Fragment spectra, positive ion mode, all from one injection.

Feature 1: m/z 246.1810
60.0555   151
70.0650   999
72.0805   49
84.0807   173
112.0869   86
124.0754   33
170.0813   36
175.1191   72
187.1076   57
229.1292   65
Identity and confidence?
The ion is C11H24N3O3+. Likely class: Carboxylic acids and derivatives. Observed at 14.0 min. Collision energy 50.
Assigned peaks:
  187.1076 C8H15N2O3+ loss of C3H9N
  112.0869 C5H10N3+ loss of C6H14O3
  84.0807 C5H10N+ loss of C6H14N2O3
  72.0805 C4H10N+ loss of C7H14N2O3
  70.0650 C4H8N+ loss of C7H16N2O3

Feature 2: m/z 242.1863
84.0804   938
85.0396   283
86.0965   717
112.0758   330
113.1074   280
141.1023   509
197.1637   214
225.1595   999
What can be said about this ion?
Likely formula C12H23N3O2 ([M+H]+, ion C12H24N3O2+). Observed at 14.0 min. Collision energy 50.
Assigned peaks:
  225.1595 C12H21N2O2+ loss of NH3
  197.1637 C11H21N2O+ loss of CH3NO
  141.1023 C7H13N2O+ loss of C5H11NO
  113.1074 C6H13N2+ loss of C6H11NO2
  112.0758 C6H10NO+ loss of C6H14N2O
  86.0965 C5H12N+ loss of C7H12N2O2
  85.0396 C3H5N2O+ loss of C9H19NO
  84.0804 C5H10N+ loss of C7H14N2O2
Possible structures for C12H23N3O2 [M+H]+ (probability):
  3-(4-aminobutyl)-6-(2-methylpropyl)piperazine-2,5-dione, CC(C)CC1NC(=O)C(CCCCN)NC1=O 0.34
  3-(4-aminobutyl)-6-[(2S)-butan-2-yl]piperazine-2,5-dione, CCC(C)C1NC(=O)C(CCCCN)NC1=O (in silico) 0.12
  something else 0.54

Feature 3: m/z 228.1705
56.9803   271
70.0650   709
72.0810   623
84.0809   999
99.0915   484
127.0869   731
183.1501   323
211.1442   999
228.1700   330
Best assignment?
The ion is C11H22N3O2+. Observed at 14.0 min. Collision energy 50.
Assigned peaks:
  228.1700 precursor
  211.1442 C11H19N2O2+ loss of NH3
  127.0869 C6H11N2O+ loss of C5H11NO
  99.0915 C5H11N2+ loss of C6H11NO2
  84.0809 C5H10N+ loss of C6H12N2O2
  72.0810 C4H10N+ loss of C7H12N2O2
  70.0650 C4H8N+ loss of C7H14N2O2

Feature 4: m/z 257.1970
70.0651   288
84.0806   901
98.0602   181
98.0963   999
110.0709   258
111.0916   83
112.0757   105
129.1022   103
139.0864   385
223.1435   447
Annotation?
The ion is C12H25N4O2+. Likely class: Carboxylic acids and derivatives. Observed at 14.0 min. Collision energy 50.
Assigned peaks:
  139.0864 C7H11N2O+ loss of C5H14N2O
  129.1022 C6H13N2O+ loss of C6H12N2O
  112.0757 C6H10NO+ loss of C6H15N3O
  111.0916 C6H11N2+ loss of C6H14N2O2
  110.0709 C5H8N3+ loss of C7H17NO2
  98.0963 C6H12N+ loss of C6H13N3O2
  98.0602 C5H8NO+ loss of C7H17N3O
  84.0806 C5H10N+ loss of C7H15N3O2
  70.0651 C4H8N+ loss of C8H17N3O2

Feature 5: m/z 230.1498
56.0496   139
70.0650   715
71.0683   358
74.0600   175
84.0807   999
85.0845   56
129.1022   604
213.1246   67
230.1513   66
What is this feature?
Level 3: related to the [M+H]+ ion of Lysylvaline, CC(C)C(NC(=O)C(N)CCCCN)C(=O)O, with -CH4 (-16.0313 Da). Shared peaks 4, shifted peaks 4. That gives C10H19N3O3 ([M+H]+). The formula is firmer than the structure. Observed at 14.0 min. Collision energy 50.
Assigned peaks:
  230.1513 precursor
  129.1022 C6H13N2O+ loss of C4H7NO2
  84.0807 C5H10N+ loss of C5H10N2O3
  74.0600 C3H8NO+ loss of C7H12N2O2
  70.0650 C4H8N+ loss of C6H12N2O3
  56.0496 C3H6N+ loss of C7H14N2O3

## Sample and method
Organism or sample type: Escherichia coli
MS platform: Thermo Orbitrap Exploris 240
Run details: material: culture supernatant; dose: 4x MIC; time: 2 h; strain: clinical isolate
Data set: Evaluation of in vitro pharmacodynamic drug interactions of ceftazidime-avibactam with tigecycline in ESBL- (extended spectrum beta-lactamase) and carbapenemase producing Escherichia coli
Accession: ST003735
